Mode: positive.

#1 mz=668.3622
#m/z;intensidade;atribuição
70.0649;27.2;C4H8N+
86.0962;4.5;C5H12N+
167.0814;13.0;C8H11N2O2+
183.1486;3.5;
184.1077;18.8;C8H14N3O2+
195.0764;8.3;C9H11N2O3+
201.1231;14.9;C9H17N2O3+
212.1030;53.4;C9H14N3O3+
213.1076;4.8;
229.1545;100.0;C11H21N2O3+
230.1576;14.5;
309.1456;10.8;C16H17N6O+
326.1719;6.5;
343.1976;4.6;C15H27N4O5+
440.2135;4.8;C19H30N5O7+
440.2505;52.0;C20H34N5O6+
441.2526;11.8;
668.3612;48.0;C30H50N7O10+ (precursor)
Annotation?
C30H50N7O10+; most likely C30H49N7O10 as [M+H]+. No structure assigned. Class: Peptidomimetics. Estimated probability 0.98. Elutes at 5.0 min.

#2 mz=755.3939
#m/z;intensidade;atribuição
70.0653;23.6;C4H8N+
86.0963;24.2;C5H12N+
115.0869;6.2;C5H11N2O+
167.0820;11.9;C8H11N2O2+
184.1079;16.4;C8H14N3O2+
195.0768;7.7;C9H11N2O3+
212.1030;63.2;C9H14N3O3+
213.1063;6.1;
226.1188;10.4;C10H16N3O3+
229.1548;100.0;C11H21N2O3+
230.1586;15.3;
244.1289;6.7;C10H18N3O4+
343.1967;7.7;
344.1825;7.8;
440.2499;26.1;
527.2466;6.3;
753.3751;7.1;
755.3922;90.9;C33H55N8O12+ (precursor)
What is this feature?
C33H55N8O12+; most likely C33H54N8O12 as [M+H]+. No structure assigned. Estimated probability 0.95. Elutes at 5.1 min.

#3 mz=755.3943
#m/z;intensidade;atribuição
70.0648;17.7;C4H8N+
86.0962;18.3;C5H12N+
167.0809;8.8;C8H11N2O2+
184.1077;18.4;C8H14N3O2+
195.0763;5.8;C9H11N2O3+
203.0663;6.0;C7H11N2O5+
212.1028;59.1;C9H14N3O3+
213.1054;5.6;
229.1544;100.0;C11H21N2O3+
230.1576;11.7;
309.1488;7.2;C20H21O3+
316.1507;5.1;
326.1708;4.7;
343.1970;6.1;
440.2497;24.4;
441.2530;5.2;
527.2466;4.5;
755.3926;87.6;C33H55N8O12+ (precursor)
What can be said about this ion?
C33H55N8O12+; most likely C33H54N8O12 as [M+H]+. No structure assigned. Estimated probability 0.96. Elutes at 5.1 min.

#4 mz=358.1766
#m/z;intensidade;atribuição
70.0650;7.3;C4H8N+
86.0970;8.3;C5H12N+
97.0759;24.8;C5H9N2+
107.0494;6.9;C7H7O+
136.0754;18.7;C8H10NO+
137.0704;15.1;C7H9N2O+
151.1238;8.3;C9H15N2+
153.0893;3.7;
199.0874;7.1;
243.1129;10.2;C14H15N2O2+ loss of C5H9NO2
250.1176;3.8;C12H16N3O3+ loss of C7H8O
260.1395;49.7;C14H18N3O2+ loss of C5H6O2
261.1426;6.4;
312.1740;5.7;
330.1808;8.5;C18H24N3O3+ loss of CO
338.1492;4.5;
356.1602;5.6;
358.1757;100.0;C19H24N3O4+ (precursor)
What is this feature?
C19H24N3O4+; most likely C19H23N3O4 as [M+H]+. No structure assigned. Estimated probability 0.97. Elutes at 5.1 min.

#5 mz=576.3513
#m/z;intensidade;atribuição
70.0649;14.9;C4H8N+
86.0960;5.6;C5H12N+
110.0710;61.4;C5H8N3+
111.0728;4.1;
116.0707;17.9;C5H10NO2+
138.0658;8.1;C6H8N3O+
178.1339;22.6;C10H16N3+
183.1490;61.1;C10H19N2O+
184.1522;7.5;
206.1288;5.5;C11H16N3O+
211.1441;29.3;C11H19N2O2+
223.1550;71.2;C11H19N4O+
224.1577;9.9;
229.1541;11.4;C11H21N2O3+
251.1503;36.4;C12H19N4O2+
326.2076;16.7;
461.2866;4.9;C23H37N6O4+ loss of C5H9NO2
576.3499;100.0;C28H46N7O6+ (precursor)
What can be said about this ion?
C28H46N7O6+; most likely C28H45N7O6 as [M+H]+. No structure assigned. Class: Polypeptides. Estimated probability 1.00. Elutes at 5.1 min.
Possible structures for C28H45N7O6 [M+H]+ (probability): CC(C)CC(NC(=O)C1CCCN1C(=O)C(CC(C)C)NC(=O)C(N)Cc1cnc[nH]1)C(=O)N1CCCC1C(=O)O: 30%; CC(C)CC(N)C(=O)NC(Cc1cnc[nH]1)C(=O)N1CCCC1C(=O)NC(CC(C)C)C(=O)N1CCCC1C(=O)O (in silico): 4%; not listed: 66%

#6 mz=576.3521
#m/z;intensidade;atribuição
70.0651;31.8;C4H8N+
86.0965;10.2;C5H12N+
110.0712;85.4;C5H8N3+
111.0738;6.1;
116.0708;26.6;C5H10NO2+
138.0659;12.5;C6H8N3O+
178.1337;32.2;C10H16N3+
183.1491;84.6;C10H19N2O+
184.1520;10.7;
206.1291;8.0;C11H16N3O+
211.1443;46.5;C11H19N2O2+
223.1555;100.0;C11H19N4O+
224.1587;13.6;
229.1547;17.3;C11H21N2O3+
251.1503;41.3;C12H19N4O2+
252.1534;7.1;
326.2072;18.6;
576.3488;98.7;C28H46N7O6+ (precursor)
Annotation?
C28H46N7O6+; most likely C28H45N7O6 as [M+H]+. No structure assigned. Class: Polypeptides. Estimated probability 0.99. Elutes at 5.1 min.
Possible structures for C28H45N7O6 [M+H]+ (probability): CC(C)CC(NC(=O)C1CCCN1C(=O)C(CC(C)C)NC(=O)C(N)Cc1cnc[nH]1)C(=O)N1CCCC1C(=O)O: 30%; CC(C)CC(N)C(=O)NC(Cc1cnc[nH]1)C(=O)N1CCCC1C(=O)NC(CC(C)C)C(=O)N1CCCC1C(=O)O (in silico): 4%; not listed: 66%

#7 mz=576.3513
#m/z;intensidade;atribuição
70.0648;28.2;C4H8N+
86.0964;8.3;C5H12N+
110.0709;62.5;C5H8N3+
116.0707;18.8;C5H10NO2+
138.0665;9.8;C6H8N3O+
178.1333;19.6;C10H16N3+
183.1490;68.5;C10H19N2O+
184.1516;5.6;
211.1440;31.8;C11H19N2O2+
223.1553;73.9;C11H19N4O+
224.1566;7.1;
229.1535;11.8;C11H21N2O3+
251.1503;33.8;C12H19N4O2+
252.1530;6.2;
326.2070;16.6;
327.2116;4.8;
328.2238;8.0;
576.3505;100.0;C28H46N7O6+ (precursor)
Annotation?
C28H46N7O6+; most likely C28H45N7O6 as [M+H]+. No structure assigned. Class: Polypeptides. Estimated probability 0.99. Elutes at 5.2 min.
Possible structures for C28H45N7O6 [M+H]+ (probability): CC(C)CC(NC(=O)C1CCCN1C(=O)C(CC(C)C)NC(=O)C(N)Cc1cnc[nH]1)C(=O)N1CCCC1C(=O)O: 30%; CC(C)CC(N)C(=O)NC(Cc1cnc[nH]1)C(=O)N1CCCC1C(=O)NC(CC(C)C)C(=O)N1CCCC1C(=O)O (in silico): 4%; not listed: 66%

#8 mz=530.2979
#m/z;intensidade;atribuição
70.0650;47.6;C4H8N+
86.0963;4.1;C5H12N+
120.0805;11.8;C8H10N+
127.0864;60.0;C6H11N2O+
128.0888;5.3;
130.0652;2.7;
155.0815;46.3;C7H11N2O2+
156.0826;3.4;
183.1486;5.5;C10H19N2O+
217.1335;3.5;
229.1548;100.0;C11H21N2O3+
230.1576;12.2;
245.1276;3.1;
284.1388;4.1;C16H18N3O2+
302.1497;8.6;C16H20N3O3+
376.2240;5.8;
399.2031;2.9;
530.2971;47.2;C27H40N5O6+ (precursor)
What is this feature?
C27H40N5O6+; most likely C27H39N5O6 as [M+H]+. No structure assigned. Class: Polypeptides. Estimated probability 1.00. Elutes at 5.2 min.
Possible structures for C27H39N5O6 [M+H]+ (probability): CCC(C)C(NC(=O)C1CCCN1C(=O)C(Cc1ccccc1)NC(=O)C1CCCN1C(=O)CN)C(=O)O: 49%; CC(C)CC(NC(=O)C1CCCN1C(=O)C(Cc1ccccc1)NC(=O)C1CCCN1C(=O)CN)C(=O)O: 21%; not listed: 30%

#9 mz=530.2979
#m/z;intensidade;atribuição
70.0648;62.1;C4H8N+
71.0676;3.2;
86.0956;2.8;
120.0805;12.7;C8H10N+
127.0862;67.4;C6H11N2O+
128.0895;4.8;
130.0645;2.8;
155.0810;50.7;C7H11N2O2+
156.0846;3.4;
183.1490;4.6;C10H19N2O+
217.1333;4.2;C13H17N2O+
229.1541;100.0;C11H21N2O3+
230.1580;12.3;
256.1439;2.1;
284.1387;6.6;C16H18N3O2+
302.1502;8.0;C16H20N3O3+
376.2245;4.6;
530.2964;44.3;C27H40N5O6+ (precursor)
Best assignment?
C27H40N5O6+; most likely C27H39N5O6 as [M+H]+. No structure assigned. Class: Polypeptides. Estimated probability 1.00. Elutes at 5.2 min.
Possible structures for C27H39N5O6 [M+H]+ (probability): CCC(C)C(NC(=O)C1CCCN1C(=O)C(Cc1ccccc1)NC(=O)C1CCCN1C(=O)CN)C(=O)O: 49%; CC(C)CC(NC(=O)C1CCCN1C(=O)C(Cc1ccccc1)NC(=O)C1CCCN1C(=O)CN)C(=O)O: 21%; not listed: 30%

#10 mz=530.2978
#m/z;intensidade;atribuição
70.0650;38.4;C4H8N+
71.0683;2.5;
86.0963;3.2;
120.0812;11.8;C8H10N+
127.0865;49.5;C6H11N2O+
128.0897;3.2;
130.0649;2.4;
155.0814;38.4;C7H11N2O2+
183.1490;4.3;C10H19N2O+
217.1335;3.0;
229.1547;100.0;C11H21N2O3+
230.1577;12.9;
284.1393;4.9;C16H18N3O2+
286.1552;2.1;
302.1497;9.1;C16H20N3O3+
376.2241;6.8;
399.2022;2.2;
530.2974;49.9;C27H40N5O6+ (precursor)
Annotation?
C27H40N5O6+; most likely C27H39N5O6 as [M+H]+. No structure assigned. Class: Polypeptides. Estimated probability 1.00. Elutes at 5.2 min.
Possible structures for C27H39N5O6 [M+H]+ (probability): CCC(C)C(NC(=O)C1CCCN1C(=O)C(Cc1ccccc1)NC(=O)C1CCCN1C(=O)CN)C(=O)O: 49%; CC(C)CC(NC(=O)C1CCCN1C(=O)C(Cc1ccccc1)NC(=O)C1CCCN1C(=O)CN)C(=O)O: 21%; not listed: 30%

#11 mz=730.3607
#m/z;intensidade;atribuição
70.0649;38.4;C4H8N+
84.0804;7.9;C5H10N+
101.1071;3.7;C5H13N2+
129.1021;12.2;C6H13N2O+
130.0863;4.4;C6H12NO2+
147.1126;17.5;C6H15N2O2+
167.0806;3.1;
217.1334;40.6;C13H17N2O+
218.1368;4.9;
226.1545;13.7;C11H20N3O2+
243.0798;3.8;
244.1653;93.2;C11H22N3O3+
245.1295;6.8;
245.1687;9.6;
340.1320;14.1;
341.1346;3.1;
391.2356;3.1;
730.3573;100.0;C35H52N7O8S+ (precursor)
Which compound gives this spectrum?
C35H52N7O8S+; most likely C35H51N7O8S as [M+H]+. No structure assigned. Class: Carboxylic acids and derivatives. Estimated probability 0.99. Elutes at 5.3 min.

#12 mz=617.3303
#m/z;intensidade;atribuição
70.0647;32.6;C4H8N+
86.0964;7.0;C5H12N+
120.0803;8.7;C8H10N+
127.0860;39.8;C6H11N2O+
128.0866;3.8;
155.0812;52.2;C7H11N2O2+
156.0851;5.1;
183.1485;76.5;C10H19N2O+
184.1527;8.4;
211.1440;25.7;C11H19N2O2+
217.1324;13.1;C13H17N2O+
219.1337;7.7;C9H19N2O4+
245.1271;6.5;
284.1388;18.5;C16H18N3O2+
302.1495;4.1;C16H20N3O3+
316.1867;36.5;C14H26N3O5+
317.1893;5.5;
617.3286;100.0;C30H45N6O8+ (precursor)
What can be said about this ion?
C30H45N6O8+; most likely C30H44N6O8 as [M+H]+. No structure assigned. Class: Polypeptides. Estimated probability 0.99. Elutes at 5.3 min.
Possible structures for C30H44N6O8 [M+H]+ (probability): CC(C)CC(NC(=O)C1CCCN1C(=O)C(Cc1ccccc1)NC(=O)C1CCCN1C(=O)CN)C(=O)NC(CO)C(=O)O (in silico): 8%; CCC(C)C(NC(=O)C1CCCN1C(=O)C(Cc1ccccc1)NC(=O)C1CCCN1C(=O)CN)C(=O)NC(CO)C(=O)O (in silico): 8%; not listed: 84%

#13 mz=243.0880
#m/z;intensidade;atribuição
70.0650;8.0;
98.0606;3.2;
103.0535;4.1;C8H7+ loss of C4H4N4O2
120.0808;16.9;
130.0649;8.0;C9H8N+ loss of C3H3N3O2
145.0771;6.3;
154.0728;9.3;
170.0710;11.0;C10H8N3+ loss of C2H3NO2
172.0866;45.2;C10H10N3+ loss of C2HNO2
173.0894;3.8;
198.0663;39.3;C11H8N3O+ loss of CH3NO
199.0704;4.0;
200.0802;4.7;
216.0759;11.5;C11H10N3O2+ loss of HCN
243.0873;100.0;C12H11N4O2+ (precursor)
Which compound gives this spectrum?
C12H10N4O2, [M+H]+: lumichrome or an isomer (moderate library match). Cc1cc2nc3[nH]c(=O)[nH]c(=O)c3nc2cc1C. (Pteridines and derivatives). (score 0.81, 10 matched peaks). Elutes at 5.3 min.

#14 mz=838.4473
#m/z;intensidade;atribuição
70.0653;5.2;C4H8N+
155.0812;12.8;C7H11N2O2+
183.1493;18.0;C10H19N2O+
211.1442;4.0;C11H19N2O2+
217.1337;11.4;C13H17N2O+
230.1135;43.5;C9H16N3O4+
231.1172;3.6;
240.1701;4.6;C12H22N3O2+
245.1283;13.7;C14H17N2O2+
252.1342;17.1;C12H18N3O3+
337.2234;68.1;C17H29N4O3+
338.2271;13.4;
365.2183;44.9;
366.2216;8.8;
512.2860;4.0;
594.3243;13.6;
595.3278;5.7;
838.4446;100.0;C41H60N9O10+ (precursor)
Annotation?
C41H60N9O10+; most likely C41H59N9O10 as [M+H]+. No structure assigned. Class: Peptidomimetics. Estimated probability 0.90. Elutes at 5.4 min.
Possible structures for C41H59N9O10 [M+H]+ (probability): CCC(C)C(NC(=O)C1CCCN1C(=O)CNC(=O)C1CCCN1C(=O)C(Cc1ccccc1)NC(=O)C1CCCN1)C(=O)N1CCCC1C(=O)NC(CC(N)=O)C(=O)O: 43%; CC(C)CC(NC(=O)C1CCCN1C(=O)CNC(=O)C1CCCN1C(=O)C(Cc1ccccc1)NC(=O)C1CCCN1)C(=O)N1CCCC1C(=O)NC(CC(N)=O)C(=O)O (in silico): 3%; not listed: 54%

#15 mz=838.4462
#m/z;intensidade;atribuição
70.0650;6.4;C4H8N+
155.0817;16.0;C7H11N2O2+
183.1489;17.9;C10H19N2O+
211.1445;4.2;C11H19N2O2+
217.1333;11.9;C13H17N2O+
230.1136;43.3;
231.1173;4.5;
240.1702;4.7;C12H22N3O2+
245.1285;13.0;C14H17N2O2+
252.1339;17.9;C12H18N3O3+
337.2236;67.3;C17H29N4O3+
338.2271;11.5;
365.2189;46.4;
366.2219;10.4;
399.2031;5.1;
594.3248;12.9;
595.3263;3.6;
838.4448;100.0;C41H60N9O10+ (precursor)
What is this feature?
C41H60N9O10+; most likely C41H59N9O10 as [M+H]+. No structure assigned. Class: Peptidomimetics. Estimated probability 0.90. Elutes at 5.4 min.
Possible structures for C41H59N9O10 [M+H]+ (probability): CCC(C)C(NC(=O)C1CCCN1C(=O)CNC(=O)C1CCCN1C(=O)C(Cc1ccccc1)NC(=O)C1CCCN1)C(=O)N1CCCC1C(=O)NC(CC(N)=O)C(=O)O: 43%; CC(C)CC(NC(=O)C1CCCN1C(=O)CNC(=O)C1CCCN1C(=O)C(Cc1ccccc1)NC(=O)C1CCCN1)C(=O)N1CCCC1C(=O)NC(CC(N)=O)C(=O)O (in silico): 3%; not listed: 54%

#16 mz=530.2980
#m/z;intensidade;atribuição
70.0649;46.4;C4H8N+
86.0965;1.6;
120.0805;10.9;C8H10N+
127.0864;64.4;C6H11N2O+
128.0888;4.3;
155.0814;45.7;C7H11N2O2+
156.0846;2.6;
183.1495;3.5;
217.1328;2.8;
229.1544;100.0;C11H21N2O3+
230.1579;11.7;
256.1450;1.8;
274.1550;1.5;
284.1394;5.4;C16H18N3O2+
302.1491;7.3;C16H20N3O3+
376.2231;6.4;C20H30N3O4+ loss of C7H10N2O2
399.2019;2.3;
530.2964;43.8;C27H40N5O6+ (precursor)
What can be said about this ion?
C27H40N5O6+; most likely C27H39N5O6 as [M+H]+. No structure assigned. Class: Polypeptides. Estimated probability 1.00. Elutes at 5.4 min.
Possible structures for C27H39N5O6 [M+H]+ (probability): CCC(C)C(NC(=O)C1CCCN1C(=O)C(Cc1ccccc1)NC(=O)C1CCCN1C(=O)CN)C(=O)O: 49%; CC(C)CC(NC(=O)C1CCCN1C(=O)C(Cc1ccccc1)NC(=O)C1CCCN1C(=O)CN)C(=O)O: 21%; not listed: 30%

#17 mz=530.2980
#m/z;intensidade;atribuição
70.0649;48.5;C4H8N+
71.0686;1.8;
86.0963;2.1;
120.0805;13.7;C8H10N+
121.0842;1.5;
127.0865;62.2;C6H11N2O+
128.0895;4.5;
155.0814;46.0;C7H11N2O2+
156.0840;3.0;
183.1495;4.7;C10H19N2O+
217.1338;3.3;
229.1545;100.0;C11H21N2O3+
230.1580;12.2;
284.1393;5.9;C16H18N3O2+
302.1501;8.1;C16H20N3O3+
376.2230;6.6;C20H30N3O4+ loss of C7H10N2O2
399.2029;2.5;
530.2971;45.1;C27H40N5O6+ (precursor)
Which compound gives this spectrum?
C27H40N5O6+; most likely C27H39N5O6 as [M+H]+. No structure assigned. Class: Polypeptides. Estimated probability 1.00. Elutes at 5.5 min.
Possible structures for C27H39N5O6 [M+H]+ (probability): CCC(C)C(NC(=O)C1CCCN1C(=O)C(Cc1ccccc1)NC(=O)C1CCCN1C(=O)CN)C(=O)O: 49%; CC(C)CC(NC(=O)C1CCCN1C(=O)C(Cc1ccccc1)NC(=O)C1CCCN1C(=O)CN)C(=O)O: 21%; not listed: 30%

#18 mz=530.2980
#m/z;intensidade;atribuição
70.0650;47.9;C4H8N+
71.0684;2.2;
120.0805;12.0;C8H10N+
127.0863;66.7;C6H11N2O+
128.0900;3.4;
155.0812;47.9;C7H11N2O2+
156.0846;4.0;
183.1490;4.9;C10H19N2O+
217.1330;3.4;
229.1546;100.0;C11H21N2O3+
230.1579;12.0;
256.1454;2.0;
274.1548;1.9;
284.1395;5.8;C16H18N3O2+
302.1501;8.0;C16H20N3O3+
376.2227;5.4;C20H30N3O4+ loss of C7H10N2O2
399.2023;2.4;
530.2969;44.2;C27H40N5O6+ (precursor)
Identity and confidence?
C27H40N5O6+; most likely C27H39N5O6 as [M+H]+. No structure assigned. Class: Polypeptides. Estimated probability 1.00. Elutes at 5.5 min.
Possible structures for C27H39N5O6 [M+H]+ (probability): CCC(C)C(NC(=O)C1CCCN1C(=O)C(Cc1ccccc1)NC(=O)C1CCCN1C(=O)CN)C(=O)O: 49%; CC(C)CC(NC(=O)C1CCCN1C(=O)C(Cc1ccccc1)NC(=O)C1CCCN1C(=O)CN)C(=O)O: 21%; not listed: 30%

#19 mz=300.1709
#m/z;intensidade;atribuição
102.0908;2.9;
130.0651;100.0;C9H8N+ loss of C8H14N2O2
131.0685;13.1;
300.1705;14.1;C17H22N3O2+ (precursor)
Which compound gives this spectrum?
C17H22N3O2+; most likely C17H21N3O2 as [M+H]+. No structure assigned. Estimated probability 0.91. Elutes at 5.5 min.

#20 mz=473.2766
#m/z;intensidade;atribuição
70.0649;43.4;C4H8N+
86.0958;5.9;C5H12N+
120.0808;11.6;C8H10N+
129.1028;4.3;C6H13N2O+
183.1486;5.2;C10H19N2O+
217.1329;15.6;C13H17N2O+
229.1551;100.0;C11H21N2O3+
230.1585;14.1;
245.1287;9.6;C14H17N2O2+
473.2757;24.1;C25H37N4O5+ (precursor)
Best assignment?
Composition C25H37N4O5+; not identified further. Class: Polypeptides. Estimated probability 0.94. Elutes at 5.6 min.

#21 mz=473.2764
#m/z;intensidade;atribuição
70.0648;56.7;C4H8N+
71.0681;2.6;
86.0956;3.1;
120.0804;12.0;C8H10N+
183.1491;3.8;
217.1333;16.6;C13H17N2O+
218.1352;2.0;
229.1544;100.0;C11H21N2O3+
230.1571;10.9;
245.1284;10.4;C14H17N2O2+
473.2759;21.7;C25H37N4O5+ (precursor)
What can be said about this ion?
Composition C25H37N4O5+; not identified further. Class: Polypeptides. Estimated probability 0.94. Elutes at 5.6 min.

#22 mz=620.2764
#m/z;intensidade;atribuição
70.0651;57.4;C4H8N+
116.0705;35.6;C5H10NO2+
120.0811;22.3;C8H10N+
167.0815;17.0;C8H11N2O2+
185.0920;30.7;C8H13N2O3+
215.1400;13.3;
217.1331;100.0;C13H17N2O+
233.0958;32.9;
244.1289;16.0;C10H18N3O4+
245.1278;47.1;C14H17N2O2+
261.0899;18.7;
263.1394;25.7;C14H19N2O3+
341.1834;14.2;
360.1921;67.8;
361.1956;15.1;
505.2106;17.6;C24H33N4O6S+ loss of C5H9NO2
540.0051;14.3;
620.2741;54.0;C29H42N5O8S+ (precursor)
Best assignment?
C29H42N5O8S+; most likely C29H41N5O8S as [M+H]+. No structure assigned. Class: Polypeptides. Estimated probability 0.98. Elutes at 5.6 min.
Possible structures for C29H41N5O8S [M+H]+ (probability): CSCCC(NC(=O)C(N)CCC(=O)O)C(=O)N1CCCC1C(=O)NC(Cc1ccccc1)C(=O)N1CCCC1C(=O)O (in silico): 22%; not listed: 78%

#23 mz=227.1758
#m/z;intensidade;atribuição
69.0700;2.5;
72.0445;5.4;C3H6NO+ loss of C9H17NO
84.0809;1.2;
86.0964;63.4;C5H12N+ loss of C7H11NO2
87.1005;3.1;
98.0965;3.1;C6H12N+ loss of C6H11NO2
112.1119;1.4;
113.0343;1.8;
114.0913;13.2;C6H12NO+ loss of C6H11NO
126.0909;1.2;
154.1588;18.8;C10H20N+ loss of C2H3NO2
155.1611;1.9;
182.1541;12.8;C11H20NO+ loss of CH3NO
183.1577;1.8;
199.1810;16.5;C11H23N2O+ loss of CO
200.1842;2.8;
227.1755;100.0;C12H23N2O2+ (precursor)
What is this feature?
Composition C12H23N2O2+; not identified further. Class: Carboxylic acids and derivatives. Estimated probability 1.00. Elutes at 5.6 min.

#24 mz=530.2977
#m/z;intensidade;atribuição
70.0649;45.8;C4H8N+
71.0678;2.2;
120.0806;11.5;C8H10N+
127.0864;62.5;C6H11N2O+
128.0896;4.2;
155.0813;45.2;C7H11N2O2+
156.0843;3.4;
183.1496;4.4;C10H19N2O+
217.1344;3.3;
229.1544;100.0;C11H21N2O3+
230.1574;11.0;
256.1439;2.0;
274.1541;1.7;
284.1393;5.5;C16H18N3O2+
302.1497;8.0;C16H20N3O3+
376.2224;5.9;C20H30N3O4+ loss of C7H10N2O2
399.2019;2.3;
530.2964;44.0;C27H40N5O6+ (precursor)
Best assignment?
C27H40N5O6+; most likely C27H39N5O6 as [M+H]+. No structure assigned. Class: Polypeptides. Estimated probability 1.00. Elutes at 5.7 min.
Possible structures for C27H39N5O6 [M+H]+ (probability): CCC(C)C(NC(=O)C1CCCN1C(=O)C(Cc1ccccc1)NC(=O)C1CCCN1C(=O)CN)C(=O)O: 49%; CC(C)CC(NC(=O)C1CCCN1C(=O)C(Cc1ccccc1)NC(=O)C1CCCN1C(=O)CN)C(=O)O: 21%; not listed: 30%

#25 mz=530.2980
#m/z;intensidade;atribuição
70.0648;45.1;C4H8N+
71.0684;1.6;
120.0805;11.5;C8H10N+
127.0862;61.6;C6H11N2O+
128.0895;4.2;
155.0812;45.6;C7H11N2O2+
156.0841;2.8;
183.1494;3.9;
217.1335;2.9;
229.1543;100.0;C11H21N2O3+
230.1575;11.0;
256.1443;2.0;
274.1544;1.6;
284.1391;4.5;C16H18N3O2+
302.1498;6.8;C16H20N3O3+
376.2227;5.9;C20H30N3O4+ loss of C7H10N2O2
399.2022;2.4;
530.2964;46.4;C27H40N5O6+ (precursor)
Annotation?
C27H40N5O6+; most likely C27H39N5O6 as [M+H]+. No structure assigned. Class: Polypeptides. Estimated probability 1.00. Elutes at 5.7 min.
Possible structures for C27H39N5O6 [M+H]+ (probability): CCC(C)C(NC(=O)C1CCCN1C(=O)C(Cc1ccccc1)NC(=O)C1CCCN1C(=O)CN)C(=O)O: 49%; CC(C)CC(NC(=O)C1CCCN1C(=O)C(Cc1ccccc1)NC(=O)C1CCCN1C(=O)CN)C(=O)O: 21%; not listed: 30%

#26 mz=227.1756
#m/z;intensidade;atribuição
69.0696;2.9;C5H9+ loss of C7H14N2O2
72.0440;5.6;C3H6NO+ loss of C9H17NO
84.0803;1.2;
86.0963;54.9;C5H12N+ loss of C7H11NO2
87.0988;3.3;
98.0961;3.9;C6H12N+ loss of C6H11NO2
112.1120;1.4;
113.0337;1.5;
114.0910;9.6;C6H12NO+ loss of C6H11NO
154.1589;14.7;C10H20N+ loss of C2H3NO2
155.1620;1.3;
182.1534;15.1;C11H20NO+ loss of CH3NO
183.1575;1.8;
199.1803;19.4;C11H23N2O+ loss of CO
200.1832;2.8;
227.1751;100.0;C12H23N2O2+ (precursor)
Which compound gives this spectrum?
Composition C12H23N2O2+; not identified further. Class: Carboxylic acids and derivatives. Estimated probability 1.00. Elutes at 5.7 min.

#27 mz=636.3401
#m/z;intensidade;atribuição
70.0650;36.8;C4H8N+
86.0957;12.0;C5H12N+
116.0705;20.7;C5H10NO2+
120.0805;34.7;C8H10N+
136.0758;18.3;C8H10NO+
233.1279;100.0;C13H17N2O2+
233.1646;20.4;C14H21N2O+
234.1316;14.7;
234.1670;4.1;
261.1229;33.5;C14H17N2O3+
261.1590;9.5;C15H21N2O2+
262.1258;6.6;
279.1339;18.3;C14H19N2O4+
376.1865;77.1;C19H26N3O5+
377.1895;15.3;
521.2751;14.3;C29H37N4O5+ loss of C5H9NO2
522.2813;4.5;
636.3376;57.9;C34H46N5O7+ (precursor)
Annotation?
C34H46N5O7+; most likely C34H45N5O7 as [M+H]+. No structure assigned. Estimated probability 0.98. Elutes at 5.7 min.
Possible structures for C34H45N5O7 [M+H]+ (probability): CCC(C)C(NC(=O)C(N)Cc1ccccc1)C(=O)N1CCCC1C(=O)NC(Cc1ccc(O)cc1)C(=O)N1CCCC1C(=O)O (in silico): 7%; CC(C)CC(NC(=O)C(N)Cc1ccccc1)C(=O)N1CCCC1C(=O)NC(Cc1ccc(O)cc1)C(=O)N1CCCC1C(=O)O (in silico): 3%; not listed: 90%

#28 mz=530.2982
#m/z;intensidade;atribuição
70.0648;45.7;C4H8N+
71.0683;2.0;
120.0804;10.4;C8H10N+
127.0863;57.5;C6H11N2O+
128.0893;3.9;
155.0814;44.3;C7H11N2O2+
156.0847;3.3;
183.1490;3.8;
217.1338;2.4;
229.1544;100.0;C11H21N2O3+
230.1577;12.9;
256.1442;2.2;
274.1552;1.9;
284.1394;6.3;C16H18N3O2+
302.1493;8.5;C16H20N3O3+
376.2227;5.4;C20H30N3O4+ loss of C7H10N2O2
399.2024;2.1;
530.2967;44.2;C27H40N5O6+ (precursor)
What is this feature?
C27H40N5O6+; most likely C27H39N5O6 as [M+H]+. No structure assigned. Class: Polypeptides. Estimated probability 1.00. Elutes at 5.7 min.
Possible structures for C27H39N5O6 [M+H]+ (probability): CCC(C)C(NC(=O)C1CCCN1C(=O)C(Cc1ccccc1)NC(=O)C1CCCN1C(=O)CN)C(=O)O: 49%; CC(C)CC(NC(=O)C1CCCN1C(=O)C(Cc1ccccc1)NC(=O)C1CCCN1C(=O)CN)C(=O)O: 21%; not listed: 30%

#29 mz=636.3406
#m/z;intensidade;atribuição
70.0651;36.0;C4H8N+
86.0962;11.1;C5H12N+
116.0707;20.8;C5H10NO2+
120.0806;34.0;C8H10N+
136.0757;18.8;C8H10NO+
233.1285;100.0;C13H17N2O2+
233.1651;17.3;C14H21N2O+
234.1320;13.0;
261.1231;33.1;C14H17N2O3+
261.1595;11.7;C15H21N2O2+
262.1278;6.2;
279.1346;18.4;C14H19N2O4+
358.2129;5.9;C20H28N3O3+
376.1867;77.4;C19H26N3O5+
377.1892;16.2;
521.2748;11.6;C29H37N4O5+ loss of C5H9NO2
522.2797;4.3;
636.3378;54.4;C34H46N5O7+ (precursor)
Identity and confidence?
C34H46N5O7+; most likely C34H45N5O7 as [M+H]+. No structure assigned. Estimated probability 0.98. Elutes at 5.7 min.
Possible structures for C34H45N5O7 [M+H]+ (probability): CCC(C)C(NC(=O)C(N)Cc1ccccc1)C(=O)N1CCCC1C(=O)NC(Cc1ccc(O)cc1)C(=O)N1CCCC1C(=O)O (in silico): 7%; CC(C)CC(NC(=O)C(N)Cc1ccccc1)C(=O)N1CCCC1C(=O)NC(Cc1ccc(O)cc1)C(=O)N1CCCC1C(=O)O (in silico): 3%; not listed: 90%

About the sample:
Instrument: impact
Run type: blank
Data set: Burkholderia trimethoprim LB
